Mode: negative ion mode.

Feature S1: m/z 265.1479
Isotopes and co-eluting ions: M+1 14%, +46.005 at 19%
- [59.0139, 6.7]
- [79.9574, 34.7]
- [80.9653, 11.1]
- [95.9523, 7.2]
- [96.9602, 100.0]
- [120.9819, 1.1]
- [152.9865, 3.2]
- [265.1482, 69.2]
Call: [M-H]- of C12H26O4S: Dodecyl sulfate, CCCCCCCCCCCCOS(=O)(=O)O, or an isomer much like it. Class: Organic sulfuric acids and derivatives. Estimated probability 0.90. Retention time: 34 s. CE 77.
Fragment ions: 265.1482 = precursor; 96.9602 = HO4S- (loss of C12H24); 80.9653 = HO3S- (loss of C12H24O); 59.0139 = C2H3O2-
Candidates for C12H26O4S [M-H]-, with the chance of each: 0.90 Dodecyl sulfate, CCCCCCCCCCCCOS(=O)(=O)O; 0.10 none of these

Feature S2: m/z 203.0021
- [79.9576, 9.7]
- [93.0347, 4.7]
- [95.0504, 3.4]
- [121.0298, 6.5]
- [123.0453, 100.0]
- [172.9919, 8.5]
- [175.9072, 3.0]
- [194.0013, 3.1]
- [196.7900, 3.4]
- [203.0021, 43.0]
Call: Likely formula C7H8O5S ([M-H]-, ion C7H7O5S-). Class: Organic sulfuric acids and derivatives. Estimated probability 0.98. Retention time: 37 s. CE 77.
Fragment ions: 203.0021 = precursor; 172.9919 = C6H5O4S- (loss of CH2O); 123.0453 = C7H7O2- (loss of SO3); 121.0298 = C7H5O2- (loss of H2O3S); 93.0347 = C6H5O- (loss of CH2O4S)
Candidates for C7H8O5S [M-H]-, with the chance of each: 0.07 [3-(hydroxymethyl)phenyl] hydrogen sulfate, O=S(=O)(O)Oc1cccc(CO)c1 (in silico); 0.06 O=S(=O)(O)Oc1ccccc1CO (in silico); 0.03 [4-(hydroxymethyl)phenyl] hydrogen sulfate, O=S(=O)(O)Oc1ccc(CO)cc1 (in silico); 0.84 none of these

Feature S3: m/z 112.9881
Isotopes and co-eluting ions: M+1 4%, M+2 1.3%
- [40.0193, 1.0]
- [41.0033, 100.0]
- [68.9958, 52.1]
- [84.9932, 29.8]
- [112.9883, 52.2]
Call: Likely formula C4H2O4 ([M-H]-, ion C4HO4-). Estimated probability 0.99. Retention time: 40 s. CE 77.
Fragment ions: 112.9883 = precursor; 84.9932 = C3HO3- (loss of CO); 41.0033 = C2HO- (loss of C2O3)
Candidates for C4H2O4 [M-H]-, with the chance of each: 0.12 1,4-dioxine-2,3-dione, O=c1occoc1=O; 0.09 O=C1C=C(O)OC1=O (in silico); 0.09 4-hydroxyfuran-2,3-dione, O=C1OC=C(O)C1=O; 0.70 none of these

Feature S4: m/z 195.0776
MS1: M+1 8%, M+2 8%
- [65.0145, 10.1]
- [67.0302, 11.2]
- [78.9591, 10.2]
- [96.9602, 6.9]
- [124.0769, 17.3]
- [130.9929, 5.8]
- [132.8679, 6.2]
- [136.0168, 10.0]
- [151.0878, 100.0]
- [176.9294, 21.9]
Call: Likely formula C9H12N2O3 ([M-H]-, ion C9H11N2O3-). Estimated probability 0.96. Retention time: 40 s. CE 77.
Fragment ions: 151.0878 = C8H11N2O- (loss of CO2); 136.0168 = C7H4O3-•; 124.0769 = C7H10NO- (loss of C2HNO2); 67.0302 = C3H3N2- (loss of C6H8O3); 65.0145 = C3HN2- (loss of C6H10O3)

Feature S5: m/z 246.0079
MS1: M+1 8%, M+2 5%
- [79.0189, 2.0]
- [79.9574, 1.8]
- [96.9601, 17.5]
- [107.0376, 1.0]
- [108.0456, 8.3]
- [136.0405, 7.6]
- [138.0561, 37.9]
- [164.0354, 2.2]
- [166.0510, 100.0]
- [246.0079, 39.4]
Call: Likely formula C8H9NO6S ([M-H]-, ion C8H8NO6S-). Estimated probability 1.00. Retention time: 41 s. CE 77.
Fragment ions: 246.0079 = precursor; 166.0510 = C8H8NO3- (loss of SO3); 138.0561 = C7H8NO2- (loss of CO4S); 136.0405 = C7H6NO2- (loss of CH2O4S); 108.0456 = C6H6NO- (loss of C2H2O5S); 96.9601 = HO4S- (loss of C8H7NO2)
Candidates for C8H9NO6S [M-H]-, with the chance of each: 0.14 Cc1ncc(CO)c(C=O)c1OS(=O)(=O)O; 0.86 none of these

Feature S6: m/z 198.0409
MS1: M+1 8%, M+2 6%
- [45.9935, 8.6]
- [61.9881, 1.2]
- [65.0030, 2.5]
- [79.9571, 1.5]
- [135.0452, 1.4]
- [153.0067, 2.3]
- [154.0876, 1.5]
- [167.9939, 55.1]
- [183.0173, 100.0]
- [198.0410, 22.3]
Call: Likely formula C8H9NO5 ([M-H]-, ion C8H8NO5-). Estimated probability 0.99. Retention time: 43 s. CE 77.
Fragment ions: 198.0410 = precursor; 183.0173 = C7H5NO5-•
Candidates for C8H9NO5 [M-H]-, with the chance of each: 0.10 2,6-dimethoxy-4-nitrophenol, COc1cc([N+](=O)[O-])cc(OC)c1O; 0.03 2,3-dimethoxy-4-nitrophenol, COc1c(O)ccc([N+](=O)[O-])c1OC; 0.87 none of these

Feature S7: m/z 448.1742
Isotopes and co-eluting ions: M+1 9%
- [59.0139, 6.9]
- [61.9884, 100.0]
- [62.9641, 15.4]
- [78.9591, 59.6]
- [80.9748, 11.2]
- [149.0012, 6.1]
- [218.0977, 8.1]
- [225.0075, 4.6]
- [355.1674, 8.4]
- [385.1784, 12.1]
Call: Level 4: C19H31NO9P-. Retention time: 44 s. CE 77.
Fragment ions: 355.1674 = C18H28O5P- (loss of CH3NO4); 218.0977 = C16H12N-; 149.0012 = C4H6O4P-; 80.9748 = H2O3P-; 78.9591 = O3P-; 59.0139 = C2H3O2-

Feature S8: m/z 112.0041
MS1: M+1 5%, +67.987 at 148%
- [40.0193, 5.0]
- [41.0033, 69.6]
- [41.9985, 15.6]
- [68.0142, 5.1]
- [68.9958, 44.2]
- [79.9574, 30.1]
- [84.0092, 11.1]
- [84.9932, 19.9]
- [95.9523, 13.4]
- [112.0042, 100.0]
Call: Ion formula C4H2NO3-; adduct and structure open. Estimated probability 1.00. Retention time: 53 s. CE 77.
Fragment ions: 112.0042 = precursor; 84.9932 = C3HO3- (loss of HCN); 84.0092 = C3H2NO2- (loss of CO); 68.0142 = C3H2NO- (loss of CO2); 41.9985 = CNO- (loss of C3H2O2); 41.0033 = C2HO- (loss of C2HNO2); 40.0193 = C2H2N- (loss of C2O3)

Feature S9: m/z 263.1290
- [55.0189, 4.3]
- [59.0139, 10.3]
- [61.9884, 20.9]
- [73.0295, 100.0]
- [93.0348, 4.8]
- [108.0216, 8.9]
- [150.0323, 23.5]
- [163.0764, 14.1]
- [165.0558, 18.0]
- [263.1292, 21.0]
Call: Ion formula C15H19O4-; adduct and structure open. Estimated probability 0.93. Retention time: 54 s. CE 77.
Fragment ions: 263.1292 = precursor; 165.0558 = C9H9O3- (loss of C6H10O); 163.0764 = C10H11O2- (loss of C5H8O2); 150.0323 = C8H6O3-•; 93.0348 = C6H5O- (loss of C9H14O3); 73.0295 = C3H5O2- (loss of C12H14O2); 59.0139 = C2H3O2-; 55.0189 = C3H3O-

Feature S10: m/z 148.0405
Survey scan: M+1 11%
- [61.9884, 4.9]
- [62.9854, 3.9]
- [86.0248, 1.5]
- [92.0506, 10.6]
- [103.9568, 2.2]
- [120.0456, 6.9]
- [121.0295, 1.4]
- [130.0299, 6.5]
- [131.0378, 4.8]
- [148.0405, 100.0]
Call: Ion formula C8H6NO2-; adduct and structure open. Class: Indoles and derivatives. Estimated probability 1.00. Retention time: 62 s. CE 77.
Fragment ions: 148.0405 = precursor; 131.0378 = C8H5NO-•; 121.0295 = C7H5O2- (loss of HCN); 120.0456 = C7H6NO- (loss of CO); 92.0506 = C6H6N- (loss of C2O2)

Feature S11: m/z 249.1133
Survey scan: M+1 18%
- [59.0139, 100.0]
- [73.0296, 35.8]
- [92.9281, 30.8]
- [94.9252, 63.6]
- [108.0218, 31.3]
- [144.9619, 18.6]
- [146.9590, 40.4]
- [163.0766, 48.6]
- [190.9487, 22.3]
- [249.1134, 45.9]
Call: Ion formula C14H17O4-; adduct and structure open. Estimated probability 0.97. Retention time: 71 s. CE 77.
Fragment ions: 249.1134 = precursor; 163.0766 = C10H11O2- (loss of C4H6O2); 108.0218 = C6H4O2-•; 73.0296 = C3H5O2- (loss of C11H12O2); 59.0139 = C2H3O2- (loss of C12H14O2)

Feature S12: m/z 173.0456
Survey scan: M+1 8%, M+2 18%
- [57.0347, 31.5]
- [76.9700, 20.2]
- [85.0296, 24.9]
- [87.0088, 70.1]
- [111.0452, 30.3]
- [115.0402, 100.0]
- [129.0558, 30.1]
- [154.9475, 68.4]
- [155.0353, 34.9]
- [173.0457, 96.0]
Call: Ion formula C7H9O5-; adduct and structure open. Estimated probability 1.00. Retention time: 86 s. CE 77.
Fragment ions: 173.0457 = precursor; 155.0353 = C7H7O4- (loss of H2O); 129.0558 = C6H9O3- (loss of CO2); 115.0402 = C5H7O3- (loss of C2H2O2); 111.0452 = C6H7O2- (loss of CH2O3); 87.0088 = C3H3O3- (loss of C4H6O2); 85.0296 = C4H5O2- (loss of C3H4O3); 57.0347 = C3H5O- (loss of C4H4O4)

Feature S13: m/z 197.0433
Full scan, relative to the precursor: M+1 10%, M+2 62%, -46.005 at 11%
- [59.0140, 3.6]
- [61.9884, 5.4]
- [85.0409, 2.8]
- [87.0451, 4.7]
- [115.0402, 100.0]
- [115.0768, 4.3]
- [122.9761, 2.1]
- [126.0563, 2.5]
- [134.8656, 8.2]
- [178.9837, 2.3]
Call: Ion formula C7H10NaO5-; adduct and structure open. This ion alone may not settle the call. Estimated probability 0.93. Retention time: 89 s. CE 77.
Fragment ions: 115.0402 = C5H7O3- (loss of C2H3NaO2); 87.0451 = C4H7O2- (loss of C3H3NaO3)

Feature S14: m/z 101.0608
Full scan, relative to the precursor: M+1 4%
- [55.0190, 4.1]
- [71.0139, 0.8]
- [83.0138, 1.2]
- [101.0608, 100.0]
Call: Ion formula C5H9O2-; adduct and structure open. Possibly formed in the source. Estimated probability 0.99. Retention time: 93 s. CE 77.
Fragment ions: 101.0608 = precursor; 71.0139 = C3H3O2- (loss of C2H6); 55.0190 = C3H3O- (loss of C2H6O)

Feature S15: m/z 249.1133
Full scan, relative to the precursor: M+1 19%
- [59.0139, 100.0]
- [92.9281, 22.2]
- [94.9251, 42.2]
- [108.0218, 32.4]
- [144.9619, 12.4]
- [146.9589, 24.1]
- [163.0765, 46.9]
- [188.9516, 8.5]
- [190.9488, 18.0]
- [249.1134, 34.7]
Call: Likely formula C14H18O4 ([M-H]-, ion C14H17O4-). Estimated probability 0.92. Retention time: 97 s. CE 77.
Fragment ions: 249.1134 = precursor; 163.0765 = C10H11O2- (loss of C4H6O2); 108.0218 = C6H4O2-•; 59.0139 = C2H3O2- (loss of C12H14O2)

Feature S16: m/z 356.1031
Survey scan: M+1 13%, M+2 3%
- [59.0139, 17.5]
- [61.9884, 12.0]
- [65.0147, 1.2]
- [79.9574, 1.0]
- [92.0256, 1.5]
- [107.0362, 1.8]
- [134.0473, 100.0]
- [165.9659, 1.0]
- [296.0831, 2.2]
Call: Ion formula C13H18N5O5S-; adduct and structure open. Estimated probability 0.92. Retention time: 117 s. CE 77.
Fragment ions: 134.0473 = C5H4N5-; 59.0139 = C2H3O2-

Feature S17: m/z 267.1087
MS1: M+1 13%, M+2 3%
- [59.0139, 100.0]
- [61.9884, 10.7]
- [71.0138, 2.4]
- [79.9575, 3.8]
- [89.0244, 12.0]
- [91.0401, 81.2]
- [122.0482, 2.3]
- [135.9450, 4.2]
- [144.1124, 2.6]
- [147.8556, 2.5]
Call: Ion formula probably C10H19O8-. Estimated probability 0.67. Retention time: 117 s. CE 77.
Fragment ions: 91.0401 = C3H7O3- (loss of C7H12O5); 89.0244 = C3H5O3- (loss of C7H14O5); 59.0139 = C2H3O2-

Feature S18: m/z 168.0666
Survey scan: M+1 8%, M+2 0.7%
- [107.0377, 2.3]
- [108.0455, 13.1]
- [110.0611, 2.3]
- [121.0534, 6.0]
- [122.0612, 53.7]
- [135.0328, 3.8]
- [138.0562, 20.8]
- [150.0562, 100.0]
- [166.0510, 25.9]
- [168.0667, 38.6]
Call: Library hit: pyridoxine; C8H11NO3; [M-H]-; Cc1ncc(CO)c(CO)c1O. Belongs to Organoheterocyclic compounds / Pyridines and derivatives. Retention time: 124 s. CE 77.
Fragment ions: 168.0667 = precursor; 150.0562 = C8H8NO2- (loss of H2O); 138.0562 = C7H8NO2- (loss of CH2O); 122.0612 = C7H8NO- (loss of CH2O2); 108.0455 = C6H6NO- (loss of C2H4O2)

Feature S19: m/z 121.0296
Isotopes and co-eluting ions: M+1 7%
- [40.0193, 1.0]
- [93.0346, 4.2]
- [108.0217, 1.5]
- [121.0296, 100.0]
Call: Likely formula C7H6O2 ([M-H]-, ion C7H5O2-). Estimated probability 0.95. Retention time: 133 s. CE 77.
Fragment ions: 121.0296 = precursor; 108.0217 = C6H4O2-•; 93.0346 = C6H5O- (loss of CO)
Candidates for C7H6O2 [M-H]-, with the chance of each: 0.30 2-Hydroxybenzaldehyde, O=Cc1ccccc1O; 0.05 3-Hydroxybenzaldehyde, O=Cc1cccc(O)c1; 0.65 none of these

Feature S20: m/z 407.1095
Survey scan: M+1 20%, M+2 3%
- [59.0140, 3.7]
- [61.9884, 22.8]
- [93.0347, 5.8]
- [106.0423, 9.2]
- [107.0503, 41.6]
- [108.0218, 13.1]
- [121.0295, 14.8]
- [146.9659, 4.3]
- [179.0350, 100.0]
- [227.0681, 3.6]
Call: Precursor ion composition C18H19N2O9-; no structure assigned. Retention time: 141 s. CE 77.
Fragment ions: 179.0350 = C9H7O4-; 121.0295 = C7H5O2-; 108.0218 = C6H4O2-•; 107.0503 = C7H7O-; 93.0347 = C6H5O-

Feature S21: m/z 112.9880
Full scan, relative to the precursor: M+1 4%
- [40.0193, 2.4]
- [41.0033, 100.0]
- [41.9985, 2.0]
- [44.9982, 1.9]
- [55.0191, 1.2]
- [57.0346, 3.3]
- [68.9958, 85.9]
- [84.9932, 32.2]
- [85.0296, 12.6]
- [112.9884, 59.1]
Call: Likely formula C4H2O4 ([M-H]-, ion C4HO4-). Estimated probability 0.99. Retention time: 148 s. CE 77.
Fragment ions: 112.9884 = precursor; 84.9932 = C3HO3- (loss of CO); 41.0033 = C2HO- (loss of C2O3)
Candidates for C4H2O4 [M-H]-, with the chance of each: 0.12 1,4-dioxine-2,3-dione, O=c1occoc1=O; 0.09 O=C1C=C(O)OC1=O (in silico); 0.09 4-hydroxyfuran-2,3-dione, O=C1OC=C(O)C1=O; 0.70 none of these

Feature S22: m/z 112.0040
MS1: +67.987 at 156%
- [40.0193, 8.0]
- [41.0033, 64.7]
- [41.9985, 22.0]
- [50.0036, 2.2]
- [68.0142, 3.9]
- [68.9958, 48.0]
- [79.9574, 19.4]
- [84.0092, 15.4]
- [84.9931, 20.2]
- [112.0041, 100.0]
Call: Likely formula C4H3NO3 ([M-H]-, ion C4H2NO3-). Estimated probability 0.99. Retention time: 160 s. CE 77.
Fragment ions: 112.0041 = precursor; 84.9931 = C3HO3- (loss of HCN); 84.0092 = C3H2NO2- (loss of CO); 68.0142 = C3H2NO- (loss of CO2); 41.9985 = CNO- (loss of C3H2O2); 41.0033 = C2HO- (loss of C2HNO2); 40.0193 = C2H2N- (loss of C2O3)
Candidates for C4H3NO3 [M-H]-, with the chance of each: 0.19 Isoxazole-4-carboxylic acid, O=C(O)c1cnoc1; 0.04 5-hydroxy-1,3-oxazole-4-carbaldehyde, O=Cc1ncoc1O; 0.04 O=Cc1c[nH]oc1=O (in silico); 0.73 none of these

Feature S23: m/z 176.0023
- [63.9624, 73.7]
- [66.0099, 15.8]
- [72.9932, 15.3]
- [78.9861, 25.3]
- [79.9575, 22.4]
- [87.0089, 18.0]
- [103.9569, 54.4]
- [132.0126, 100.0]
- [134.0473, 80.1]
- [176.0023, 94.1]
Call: Likely formula C5H7NO4S ([M-H]-, ion C5H6NO4S-). Estimated probability 0.96. Retention time: 171 s. CE 77.
Fragment ions: 176.0023 = precursor; 132.0126 = C4H6NO2S- (loss of CO2); 87.0089 = C3H3O3- (loss of C2H3NOS); 78.9861 = CH3O2S- (loss of C4H3NO2); 72.9932 = C2HO3- (loss of C3H5NOS)
Candidates for C5H7NO4S [M-H]-, with the chance of each: 0.43 2-(1-cyanoethylsulfonyl)acetic acid, CC(C#N)S(=O)(=O)CC(=O)O; 0.13 2-(2-cyanoethylsulfonyl)acetic acid, N#CCCS(=O)(=O)CC(=O)O; 0.08 4-methyl-1,1-dioxo-1,4-thiazinane-3,5-dione, CN1C(=O)CS(=O)(=O)CC1=O; 0.03 Tidiacic, O=C(O)C1CSC(C(=O)O)N1; 0.33 none of these

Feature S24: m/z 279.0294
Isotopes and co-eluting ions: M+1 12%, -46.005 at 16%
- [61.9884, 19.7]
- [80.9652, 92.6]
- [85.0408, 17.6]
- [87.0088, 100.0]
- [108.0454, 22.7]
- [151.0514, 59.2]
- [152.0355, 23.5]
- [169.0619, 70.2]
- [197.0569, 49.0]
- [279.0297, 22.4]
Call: Formula only (level 4): ion C8H11N2O7S-; adduct uncertain. Retention time: 174 s. CE 77.
Fragment ions: 279.0297 = precursor; 197.0569 = C8H9N2O4- (loss of H2O3S); 169.0619 = C7H9N2O3- (loss of CH2O4S); 152.0355 = C7H6NO3- (loss of CH5NO4S); 151.0514 = C7H7N2O2- (loss of CH4O5S); 108.0454 = C6H6NO- (loss of C2H5NO6S); 87.0088 = C3H3O3- (loss of C5H8N2O4S); 85.0408 = C3H5N2O- (loss of C5H6O6S); 80.9652 = HO3S- (loss of C8H10N2O4)

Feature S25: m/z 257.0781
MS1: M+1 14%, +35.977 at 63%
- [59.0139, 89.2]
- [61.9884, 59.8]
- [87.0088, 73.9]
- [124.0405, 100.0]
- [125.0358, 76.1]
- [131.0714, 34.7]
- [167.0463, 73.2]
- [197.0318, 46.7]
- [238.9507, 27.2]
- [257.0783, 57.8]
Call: Ion formula C10H13N2O6-; adduct and structure open. Estimated probability 1.00. Retention time: 179 s. CE 77.
Fragment ions: 257.0783 = precursor; 167.0463 = C7H7N2O3- (loss of C3H6O3); 131.0714 = C6H11O3- (loss of C4H2N2O3); 125.0358 = C5H5N2O2- (loss of C5H8O4); 124.0405 = C6H6NO2- (loss of C4H7NO4); 87.0088 = C3H3O3- (loss of C7H10N2O3); 59.0139 = C2H3O2- (loss of C8H10N2O4)

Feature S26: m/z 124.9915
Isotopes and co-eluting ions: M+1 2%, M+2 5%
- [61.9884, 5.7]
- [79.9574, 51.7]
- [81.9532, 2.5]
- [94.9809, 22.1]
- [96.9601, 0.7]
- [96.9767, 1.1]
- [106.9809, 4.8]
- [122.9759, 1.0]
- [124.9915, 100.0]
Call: Ion formula C2H5O4S-; adduct and structure open. Class: Organic sulfonic acids and derivatives. Estimated probability 1.00. Retention time: 191 s. CE 77.
Fragment ions: 124.9915 = precursor; 106.9809 = C2H3O3S- (loss of H2O); 94.9809 = CH3O3S- (loss of CH2O)

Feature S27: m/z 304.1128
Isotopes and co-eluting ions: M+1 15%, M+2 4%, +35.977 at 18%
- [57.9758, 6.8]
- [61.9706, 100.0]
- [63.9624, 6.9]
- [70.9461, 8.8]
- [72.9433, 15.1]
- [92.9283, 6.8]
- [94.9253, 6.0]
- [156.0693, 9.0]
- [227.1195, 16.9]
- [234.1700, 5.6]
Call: Likely formula C15H19N3O2S ([M-H]-, ion C15H18N3O2S-). Estimated probability 0.74. Retention time: 198 s. CE 77.
Fragment ions: 227.1195 = C14H15N2O- (loss of CH3NOS); 57.9758 = CNS-

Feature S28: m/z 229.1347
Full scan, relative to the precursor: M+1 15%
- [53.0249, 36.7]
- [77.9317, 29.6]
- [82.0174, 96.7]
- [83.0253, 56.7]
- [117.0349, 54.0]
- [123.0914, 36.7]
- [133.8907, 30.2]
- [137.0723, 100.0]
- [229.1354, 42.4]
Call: Ion formula C14H17N2O-; adduct and structure open. Estimated probability 0.97. Retention time: 216 s. CE 77.
Fragment ions: 229.1354 = precursor; 137.0723 = C7H9N2O- (loss of C7H8); 117.0349 = C8H5O- (loss of C6H12N2); 83.0253 = C3H3N2O- (loss of C11H14); 82.0174 = C3H2N2O-•

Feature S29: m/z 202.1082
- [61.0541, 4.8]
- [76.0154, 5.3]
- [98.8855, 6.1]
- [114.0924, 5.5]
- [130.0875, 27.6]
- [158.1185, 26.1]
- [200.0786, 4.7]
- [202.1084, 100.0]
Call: Likely formula C9H17NO4 ([M-H]-, ion C9H16NO4-). Class: Carboxylic acids and derivatives. Estimated probability 0.93. Retention time: 218 s. CE 77.
Fragment ions: 202.1084 = precursor; 158.1185 = C8H16NO2- (loss of CO2); 130.0875 = C6H12NO2- (loss of C3H4O2); 114.0924 = C6H12NO- (loss of C3H4O3)

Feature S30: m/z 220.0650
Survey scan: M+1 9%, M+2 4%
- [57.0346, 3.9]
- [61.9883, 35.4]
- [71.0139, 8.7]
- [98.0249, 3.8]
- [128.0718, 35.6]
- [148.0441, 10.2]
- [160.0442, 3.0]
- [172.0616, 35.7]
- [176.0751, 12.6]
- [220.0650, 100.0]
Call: Ion formula C8H14NO4S-; adduct and structure open. Class: Carboxylic acids and derivatives. Estimated probability 1.00. Retention time: 226 s. CE 77.
Fragment ions: 220.0650 = precursor; 176.0751 = C7H14NO2S- (loss of CO2); 172.0616 = C7H10NO4- (loss of CH4S); 160.0442 = C6H10NO2S- (loss of C2H4O2); 148.0441 = C5H10NO2S- (loss of C3H4O2); 128.0718 = C6H10NO2- (loss of C2H4O2S); 98.0249 = C4H4NO2- (loss of C4H10O2S); 71.0139 = C3H3O2- (loss of C5H11NO2S); 57.0346 = C3H5O- (loss of C5H9NO3S)

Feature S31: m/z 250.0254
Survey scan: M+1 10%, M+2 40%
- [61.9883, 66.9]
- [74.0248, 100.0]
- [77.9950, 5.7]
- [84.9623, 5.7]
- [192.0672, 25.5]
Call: Ion formula C10H10ClNNaO3-; adduct and structure open. This ion alone may not settle the call. Estimated probability 0.97. Retention time: 228 s. CE 77.
Fragment ions: 192.0672 = C10H10NO3- (loss of ClNa); 74.0248 = C2H4NO2- (loss of C8H6ClNaO)

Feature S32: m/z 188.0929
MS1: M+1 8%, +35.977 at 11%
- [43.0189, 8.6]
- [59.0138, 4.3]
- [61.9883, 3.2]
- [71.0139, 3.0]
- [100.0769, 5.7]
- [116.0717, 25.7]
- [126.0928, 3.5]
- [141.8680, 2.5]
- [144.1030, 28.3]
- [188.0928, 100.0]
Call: [M-H]- of N-Lactoyl-valine (N-Lac-Val) (C8H15NO4); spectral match. CC(O)C(O)=NC(C(=O)O)C(C)C. Class: Organic acids and derivatives / Carboxylic acids and derivatives. Retention time: 234 s. CE 77.
Fragment ions: 188.0928 = precursor; 144.1030 = C7H14NO2- (loss of CO2); 126.0928 = C7H12NO- (loss of CH2O3); 116.0717 = C5H10NO2- (loss of C3H4O2); 100.0769 = C5H10NO- (loss of C3H4O3); 71.0139 = C3H3O2- (loss of C5H11NO2)

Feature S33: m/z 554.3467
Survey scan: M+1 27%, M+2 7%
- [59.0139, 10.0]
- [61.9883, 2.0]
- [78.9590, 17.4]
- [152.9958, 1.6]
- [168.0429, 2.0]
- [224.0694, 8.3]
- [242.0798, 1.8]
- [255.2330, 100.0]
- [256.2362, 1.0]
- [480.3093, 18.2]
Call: Ion formula C26H53NO9P-; adduct and structure open. Class: Glycerophospholipids. Estimated probability 1.00. Retention time: 237 s. CE 77.
Fragment ions: 480.3093 = C23H47NO7P- (loss of C3H6O2); 255.2330 = C16H31O2-; 224.0694 = C7H15NO5P-; 78.9590 = O3P-; 59.0139 = C2H3O2-

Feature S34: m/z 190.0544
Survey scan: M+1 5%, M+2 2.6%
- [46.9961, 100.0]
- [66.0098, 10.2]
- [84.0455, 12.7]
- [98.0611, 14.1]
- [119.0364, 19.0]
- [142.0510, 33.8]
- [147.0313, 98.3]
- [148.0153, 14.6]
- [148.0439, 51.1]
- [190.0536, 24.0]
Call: Ion formula C7H12NO3S-; adduct and structure open. Class: Carboxylic acids and derivatives. Estimated probability 1.00. Retention time: 240 s. CE 77.
Fragment ions: 190.0536 = precursor; 148.0439 = C5H10NO2S- (loss of C2H2O); 142.0510 = C6H8NO3- (loss of CH4S); 98.0611 = C5H8NO- (loss of C2H4O2S); 84.0455 = C4H6NO- (loss of C3H6O2S); 46.9961 = CH3S- (loss of C6H9NO3)

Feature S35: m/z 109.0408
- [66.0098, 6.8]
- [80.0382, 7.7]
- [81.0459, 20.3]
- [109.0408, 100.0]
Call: Likely formula C5H6N2O ([M-H]-, ion C5H5N2O-). Estimated probability 0.98. Retention time: 242 s. CE 77.
Fragment ions: 109.0408 = precursor; 81.0459 = C4H5N2- (loss of CO); 80.0382 = C4H4N2-•
Candidates for C5H6N2O [M-H]-, with the chance of each: 0.41 Imidazole-4-acetaldehyde, O=CCc1c[nH]cn1; 0.04 2-(1H-imidazol-2-yl)acetaldehyde, O=CCc1ncc[nH]1; 0.55 none of these

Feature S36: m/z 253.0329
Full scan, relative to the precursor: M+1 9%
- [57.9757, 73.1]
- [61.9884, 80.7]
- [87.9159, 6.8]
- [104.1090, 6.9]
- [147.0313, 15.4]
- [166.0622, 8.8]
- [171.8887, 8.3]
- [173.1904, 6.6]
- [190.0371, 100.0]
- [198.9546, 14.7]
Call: Unassigned. Retention time: 244 s. CE 77.

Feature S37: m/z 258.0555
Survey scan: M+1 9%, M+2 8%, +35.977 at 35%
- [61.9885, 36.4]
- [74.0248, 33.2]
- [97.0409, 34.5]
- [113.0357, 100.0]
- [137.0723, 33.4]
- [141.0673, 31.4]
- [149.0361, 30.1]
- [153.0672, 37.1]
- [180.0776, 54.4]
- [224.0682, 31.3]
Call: Ion formula C9H12N3O4S-; adduct and structure open. Class: Carboxylic acids and derivatives. Estimated probability 0.98. Retention time: 253 s. CE 77.
Fragment ions: 224.0682 = C9H10N3O4- (loss of H2S); 180.0776 = C8H10N3O2- (loss of CH2O2S); 153.0672 = C7H9N2O2- (loss of C2H3NO2S); 149.0361 = C7H5N2O2- (loss of C2H7NO2S); 141.0673 = C6H9N2O2- (loss of C3H3NO2S); 137.0723 = C7H9N2O- (loss of C2H3NO3S); 113.0357 = C4H5N2O2- (loss of C5H7NO2S); 97.0409 = C4H5N2O- (loss of C5H7NO3S); 74.0248 = C2H4NO2- (loss of C7H8N2O2S)

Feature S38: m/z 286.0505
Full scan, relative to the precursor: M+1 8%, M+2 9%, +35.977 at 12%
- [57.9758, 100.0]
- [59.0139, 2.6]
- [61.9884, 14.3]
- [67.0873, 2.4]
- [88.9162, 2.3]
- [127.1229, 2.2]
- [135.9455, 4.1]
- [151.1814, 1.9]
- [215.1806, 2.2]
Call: Ion formula C10H12N3O5S-; adduct and structure open. Estimated probability 0.94. Retention time: 254 s. CE 77.
Fragment ions: 57.9758 = CNS-

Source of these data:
Sample origin: Mus musculus
Acquired on: Thermo orbitrap exploris 240
Treatment: unlabeled BCAA
Genotype: control (empty vector)
Material: differentiated brown adipocytes
This injection: chromatography: HILIC; ACQUITY UPLC BEH Amide (100 × 2.1mm, 1.7um)
Study: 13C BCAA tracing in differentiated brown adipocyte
